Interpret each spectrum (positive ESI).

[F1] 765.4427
- 633.4023/8.0 C36H57O9+
- 626.3913/4.1
- 619.3895/9.6
- 487.3423/100.0 C30H47O5+
- 469.3316/75.0 C30H45O4+
- 451.3209/15.4
- 439.3245/4.6
- 133.0496/7.4 C5H9O4+
- 103.0396/4.7 C4H7O3+
- 89.0605/5.7 C4H9O2+
- 85.0292/6.9 C4H5O2+
- 73.0291/6.1 C3H5O2+
- 71.0497/4.7 C4H7O+
Identity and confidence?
Ion C41H65O13+, likely [M+H]+ of C41H64O13; structure open. (p = 0.97). tR 378 s.

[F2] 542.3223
- 542.3220/33.8 C26H50NNaO7P+ precursor
- 483.2486/72.4 C23H41NaO7P+ loss of C3H9N
- 359.2558/8.7
- 337.2737/37.4
- 146.9818/100.0 C2H5NaO4P+
- 86.0970/26.2 C5H12N+
Identity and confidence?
Ion C26H50NNaO7P+, likely [M+Na]+ of C26H50NO7P; structure open. Class: Glycerophospholipids. (p = 0.97). tR 466 s.

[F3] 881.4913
- 453.3372/100.0 C30H45O3+
- 435.3257/54.9
- 407.3333/25.5 C29H43O+
- 395.2942/11.1
- 389.3207/10.5 C29H41+
- 287.1997/7.5
- 279.1070/31.7
- 261.0977/7.8 C11H17O7+
- 243.0865/15.4 C11H15O6+
- 241.1950/8.9 C18H25+
- 225.0769/16.4 C11H13O5+
- 201.1648/7.8 C15H21+
- 149.0446/15.6 C5H9O5+
- 147.0653/20.6 C6H11O4+
- 133.0496/16.0 C5H9O4+
- 129.0547/30.2 C6H9O3+
- 115.0393/35.2 C5H7O3+
- 111.0445/9.5 C6H7O2+
- 103.0394/7.3 C4H7O3+
- 97.0290/21.9 C5H5O2+
- 85.0290/30.8 C4H5O2+
- 69.0342/9.6 C4H5O+
Annotation?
Composition C46H73O16+; not identified further. (p = 0.92). tR 376 s.

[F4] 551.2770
- 211.1096/5.5 C8H20O4P+
- 191.1068/100.0 C12H15O2+
- 173.0961/9.2 C12H13O+
- 161.0962/4.1 C11H13O+
- 155.0469/14.7 C4H12O4P+
- 135.0807/8.4 C9H11O+
- 98.9847/82.9 H4O4P+
Best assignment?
Composition C29H44O8P+; not identified further. (p = 0.91). tR 485 s.

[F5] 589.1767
- 427.1237/7.7
- 295.0815/46.6 C14H15O7+
- 277.0708/22.7 C14H13O6+
- 259.0593/5.5
- 217.0499/5.6 C12H9O4+
- 163.0391/100.0 C9H7O3+
- 115.0395/4.1 C5H7O3+
- 97.0289/7.9 C5H5O2+
- 73.0291/6.9 C3H5O2+
Annotation?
Composition C25H33O16+; not identified further. (p = 0.99). tR 409 s.

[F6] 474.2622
- 456.2507/4.7
- 433.3017/4.3
- 333.2426/100.0
- 302.2469/11.0
- 259.2061/6.4 C18H27O+
- 241.1948/5.9
- 216.0631/5.4 C5H15NO6P+
- 173.0104/5.4
- 161.1325/10.5 C12H17+
- 133.1013/7.9 C10H13+
- 121.1015/7.6 C9H13+
- 119.0859/5.8 C9H11+
- 105.0704/4.2 C8H9+
- 93.0703/5.8 C7H9+
- 91.0547/6.8 C7H7+
- 81.0706/6.8 C6H9+
- 79.0549/5.0 C6H7+
- 67.0550/5.0 C5H7+
- 62.0608/34.0 C2H8NO+
What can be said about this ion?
LPE 18:4, C23H40NO7P, [M+H]+; lysophosphatidylethanolamine by its class-specific fragments. tR 443 s.

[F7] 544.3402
- 544.3403/21.6 C28H51NO7P+ precursor
- 526.3292/7.5
- 184.0734/100.0 C5H15NO4P+
- 104.1074/76.9 C5H14NO+
- 86.0970/7.4 C5H12N+
What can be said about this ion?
Fragments are those of a lysophosphatidylcholine. Mass fits LPC 20:4, C28H50NO7P, as [M+H]+. tR 470 s.

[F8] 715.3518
- 715.3502/71.1 C33H56NaO15+ precursor
- 511.2883/100.0 C25H44NaO9+
- 395.2039/8.6
- 381.1884/12.5
- 227.0526/26.1 C8H12NaO6+
- 69.0455/8.6
Annotation?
Ion C33H56NaO15+, likely [M+Na]+ of C33H56O15; structure open. Class: Saccharolipids. (p = 0.98). tR 491 s.

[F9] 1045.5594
- 455.3535/45.3 C30H47O3+
- 437.3420/100.0 C30H45O2+
- 409.3467/30.6
- 391.3349/13.8
- 279.1081/41.1 C11H19O8+
- 261.0974/11.9 C11H17O7+
- 243.0866/18.4 C11H15O6+
- 225.0756/25.4 C11H13O5+
- 215.1803/12.7 C16H23+
- 207.1743/25.0 C14H23O+
- 203.1797/29.4 C15H23+
- 201.1638/13.2 C15H21+
- 189.1640/20.7 C14H21+
- 149.1325/19.3 C11H17+
- 149.0443/18.6 C5H9O5+
- 147.0652/27.6 C6H11O4+
- 133.0498/25.1 C5H9O4+
- 129.0547/44.1 C6H9O3+
- 115.0394/31.5 C5H7O3+
- 111.0445/12.8 C6H7O2+
- 97.0289/23.1 C5H5O2+
- 85.0291/59.0 C4H5O2+
Best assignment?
Ion C52H85O21+, likely [M+H]+ of C52H84O21; structure open. Class: Prenol lipids. (p = 0.98). tR 355 s.

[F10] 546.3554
- 546.3549/28.1 C26H54NNaO7P+ precursor
- 528.3450/8.6 C26H52NNaO6P+ loss of H2O
- 487.2796/9.1
- 184.0734/100.0
- 104.1074/79.8 C5H14NO+
- 86.0970/8.0 C5H12N+
Which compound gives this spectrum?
Composition C26H54NNaO7P+; not identified further. Class: Glycerophospholipids. Another ion of the same compound would help confirm this. (p = 0.97). tR 487 s.

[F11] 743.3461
- 743.3456/100.0 C34H56NaO16+ precursor
- 627.2615/6.4
- 497.2725/92.1 C24H42NaO9+
- 381.1888/20.3 C18H30NaO7+
- 287.0739/7.1 C10H16NaO8+
- 269.0633/78.2 C10H14NaO7+
- 153.0159/4.3 C5H6NaO4+
- 139.0370/5.3 C5H8NaO3+
- 127.0392/5.5 C6H7O3+
- 109.0289/4.9 C6H5O2+
- 99.0809/5.5 C6H11O+
- 71.0863/3.8 C5H11+
- 69.0455/24.0
Annotation?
Ion C34H56NaO16+, likely [M+Na]+ of C34H56O16; structure open. (p = 0.98). tR 493 s.

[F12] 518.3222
- 518.3222/26.3 C24H50NNaO7P+ precursor
- 459.2484/95.0
- 313.2739/7.1
- 146.9819/12.9 C2H5NaO4P+
- 104.1074/100.0 C5H14NO+
- 86.0970/13.5 C5H12N+
Annotation?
[M+Na]+ of LPC 16:0, C24H50NO7P; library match, given at the level the spectrum supports. Branching and the place of the chain on the backbone are not determined. tR 496 s.

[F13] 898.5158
- 453.3363/59.5
- 435.3260/23.1
- 425.3423/19.7 C29H45O2+
- 407.3324/26.8 C29H43O+
- 279.1075/100.0 C11H19O8+
- 261.0969/26.9 C11H17O7+
- 243.0865/53.3 C11H15O6+
- 225.0759/53.1 C11H13O5+
- 203.1795/12.3 C15H23+
- 149.0446/80.5 C5H9O5+
- 147.0653/52.1 C6H11O4+
- 133.0496/60.1 C5H9O4+
- 129.0548/75.5 C6H9O3+
- 115.0393/71.8 C5H7O3+
- 111.0444/24.9 C6H7O2+
- 103.0394/29.4 C4H7O3+
- 97.0289/42.7 C5H5O2+
- 85.0290/92.3 C4H5O2+
- 83.0497/12.6 C5H7O+
- 73.0292/14.2 C3H5O2+
- 71.0498/16.6 C4H7O+
- 69.0342/22.6 C4H5O+
Annotation?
Ion C46H76NO16+, likely [M+NH4]+ of C46H72O16; structure open. Class: Prenol lipids. (p = 0.99). tR 442 s.

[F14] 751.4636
- 455.3528/51.8 C30H47O3+
- 437.3420/100.0 C30H45O2+
- 409.3472/37.1 C29H45O+
- 391.3342/18.2
- 279.1066/17.3
- 247.1695/13.4 C16H23O2+
- 243.0862/12.5
- 215.1803/13.5 C16H23+
- 207.1743/13.2 C14H23O+
- 203.1797/38.4 C15H23+
- 201.1640/18.3 C15H21+
- 189.1639/25.5 C14H21+
- 177.1639/13.9 C13H21+
- 149.1329/20.5 C11H17+
- 147.0653/24.2 C6H11O4+
- 133.0497/16.0
- 129.0549/36.0 C6H9O3+
- 115.0393/27.3 C5H7O3+
- 109.1014/13.2 C8H13+
- 97.0287/18.6 C5H5O2+
- 85.0290/62.4 C4H5O2+
- 71.0499/15.5 C4H7O+
Which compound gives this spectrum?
alpha-Hederin, C41H66O12, [M+H]+, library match (level 2). SMILES C1(OC2OC(C)C(O)C(O)C2O)C(OC2CCC3(C)C(CCC4(C)C3CC=C3C5CC(C)(C)CCC5(C(=O)O)CCC34C)C2(C)CO)OCC(O)C1O Stereochemistry is not determined. tR 355 s.

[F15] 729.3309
- 729.3295/100.0 C33H54NaO16+ precursor
- 627.2606/2.7
- 613.2471/8.6 C27H42NaO14+
- 483.2568/38.1 C23H40NaO9+
- 381.1898/2.7 C18H30NaO7+
- 367.1729/9.7
- 287.0733/7.6
- 269.0631/28.4
- 169.0498/4.1 C8H9O4+
- 167.0316/4.5 C6H8NaO4+
- 139.0387/6.2 C7H7O3+
- 127.0392/4.4 C6H7O3+
- 109.0288/8.7 C6H5O2+
- 99.0807/2.2 C6H11O+
- 97.0289/10.7 C5H5O2+
- 71.0862/1.8 C5H11+
- 69.0455/5.6
- 57.0707/1.7 C4H9+
Best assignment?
Ion C33H54NaO16+, likely [M+Na]+ of C33H54O16; structure open. Class: Saccharolipids. (p = 0.98). tR 485 s.
Ranked candidates for C33H54O16 [M+Na]+: CCC(C)CC(=O)OC1C(CO)OC(OC2(CO)OC(COC(C)=O)C(O)C2OC(C)=O)C(OC(=O)C(C)CC)C1OC(=O)CC(C)CC: 0.44; CCC(C)CC(=O)OC1C(CO)OC(OC2(COC(C)=O)OC(COC(C)=O)C(O)C2O)C(OC(=O)C(C)CC)C1OC(=O)CC(C)CC (in silico): 0.05; not listed: 0.51

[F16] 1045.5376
- 441.1394/4.4 C20H25O11+
- 437.3405/10.2
- 295.0815/74.2 C14H15O7+
- 163.0390/100.0 C9H7O3+
- 97.0289/6.0 C5H5O2+
What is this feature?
Composition C55H81O19+; not identified further. Class: Prenol lipids. (p = 0.98). tR 443 s.

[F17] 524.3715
- 524.3716/31.9 C26H55NO7P+ precursor
- 506.3607/11.3
- 184.0735/100.0 C5H15NO4P+
- 104.1075/79.3 C5H14NO+
- 86.0971/6.5 C5H12N+
What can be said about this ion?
Level 3: LPC 18:0 | C26H54NO7P | [M+H]+. tR 495 s.

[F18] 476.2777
- 335.2581/100.0
- 304.2635/10.6
- 261.2211/7.2
- 216.0634/4.7 C5H15NO6P+
- 95.0860/5.6 C7H11+
- 93.0704/4.3 C7H9+
- 81.0705/5.2 C6H9+
- 62.0608/27.3 C2H8NO+
Best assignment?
Lipid: LPE 18:3 (C23H42NO7P, [M+H]+). tR 454 s.

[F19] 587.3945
- 455.3523/16.7 C30H47O3+
- 437.3418/100.0 C30H45O2+
- 409.3465/20.8
- 391.3353/19.2
- 343.2628/16.0
- 329.2476/20.5
- 283.2411/12.2
- 247.1694/20.1 C16H23O2+
- 215.1800/17.9 C16H23+
- 207.1745/27.8 C14H23O+
- 203.1797/80.4 C15H23+
- 201.1639/44.4 C15H21+
- 191.1799/12.4 C14H23+
- 189.1638/49.3 C14H21+
- 187.1482/14.0 C14H19+
- 177.1641/21.3 C13H21+
- 175.1480/17.2 C13H19+
- 163.1477/12.6
- 161.1324/15.7 C12H17+
- 149.1327/24.9 C11H17+
- 109.1015/35.3 C8H13+
- 95.0859/15.6 C7H11+
What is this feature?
Composition C35H55O7+; not identified further. Class: Prenol lipids. (p = 0.92). tR 450 s.
Ranked candidates for C35H56O8 [M+H-H2O]+: Cauloside A, CC1(C)CCC2(C(=O)O)CCC3(C)C(=CCC4C5(C)CCC(OC6OCC(O)C(O)C6O)C(C)(CO)C5CCC43C)C2C1: 0.30; not listed: 0.70

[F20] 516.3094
- 516.3087/20.5 C26H47NO7P+ precursor
- 498.2989/7.3 C26H45NO6P+ loss of H2O
- 184.0734/100.0 C5H15NO4P+
- 104.1074/67.4 C5H14NO+
- 86.0970/7.2 C5H12N+
What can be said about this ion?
LPC 18:4, C26H46NO7P, [M+H]+; lysophosphatidylcholine by its class-specific fragments. tR 444 s.

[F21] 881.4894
- 455.3523/38.5 C30H47O3+
- 437.3417/100.0 C30H45O2+
- 409.3465/38.0
- 391.3362/16.7 C29H43+
- 279.1075/15.0 C11H19O8+
- 225.0757/14.1 C11H13O5+
- 215.1794/12.0 C16H23+
- 207.1746/22.2 C14H23O+
- 203.1794/34.1 C15H23+
- 201.1638/20.3 C15H21+
- 189.1639/22.9 C14H21+
- 177.1637/14.7 C13H21+
- 175.0602/14.0 C7H11O5+
- 157.0498/18.1 C7H9O4+
- 149.1328/18.5 C11H17+
- 147.0653/19.3 C6H11O4+
- 131.0341/28.8 C5H7O4+
- 129.0549/55.0 C6H9O3+
- 115.0393/21.1 C5H7O3+
- 111.0809/10.9 C7H11O+
- 85.0290/73.2 C4H5O2+
- 71.0498/15.0 C4H7O+
What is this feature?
Composition C46H73O16+; not identified further. (p = 0.97). tR 436 s.

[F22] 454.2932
- 413.2660/29.2
- 408.0996/7.9
- 390.0889/7.8
- 313.2737/100.0
- 301.1416/4.3 C11H26O7P+
- 282.2790/6.2
- 155.0105/4.6 C3H8O5P+
- 62.0608/16.7 C2H8NO+
Annotation?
Lipid: LPE 16:0 (C21H44NO7P, [M+H]+). Branching and the place of the chain on the backbone are not determined. tR 493 s.

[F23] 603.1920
- 441.1393/11.4
- 311.0762/12.1
- 295.0815/11.3 C14H15O7+
- 163.0390/100.0 C9H7O3+
- 85.0290/5.3 C4H5O2+
What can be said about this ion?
Composition C26H35O16+; not identified further. (p = 0.91). tR 414 s.

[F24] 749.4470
- 581.3835/23.5
- 453.3369/52.7 C30H45O3+
- 437.3440/22.6 C30H45O2+
- 435.3254/40.9
- 425.3421/24.5
- 407.3293/40.6
- 279.1077/27.4 C11H19O8+
- 243.0868/22.3 C11H15O6+
- 225.0763/40.2 C11H13O5+
- 203.1796/33.1 C15H23+
- 201.1639/16.0 C15H21+
- 189.1637/26.0 C14H21+
- 177.1637/20.9 C13H21+
- 157.0497/17.2
- 147.0652/45.1 C6H11O4+
- 129.0548/73.5 C6H9O3+
- 115.0394/49.6 C5H7O3+
- 111.0445/18.7 C6H7O2+
- 97.0288/31.3 C5H5O2+
- 85.0290/100.0 C4H5O2+
- 71.0499/30.0 C4H7O+
- 69.0342/17.7 C4H5O+
What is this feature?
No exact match. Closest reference: alpha-Hederin, CC1OC(OC2C(OC3CCC4(C)C(CCC5(C)C4CC=C4C6CC(C)(C)CCC6(C(=O)O)CCC45C)C3(C)CO)OCC(O)C2O)C(O)C(O)C1O ([M+H]+ 751.4627), shifted by -2.0157 (-H2). Formula C41H64O12, [M+H]+. The link is tentative. tR 442 s.

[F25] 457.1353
- 295.0815/64.6 C14H15O7+
- 277.0708/23.7 C14H13O6+
- 217.0497/8.5 C12H9O4+
- 163.0391/100.0 C9H7O3+
- 115.0393/5.3 C5H7O3+
- 97.0289/6.7 C5H5O2+
What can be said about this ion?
Composition C20H25O12+; not identified further. (p = 1.00). tR 414 s.

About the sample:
Source: Anemone tomentosa
Mass spectrometer: Orbitrap Fusion
Setting: botanical garden, adult live plants
Material: flower
Project: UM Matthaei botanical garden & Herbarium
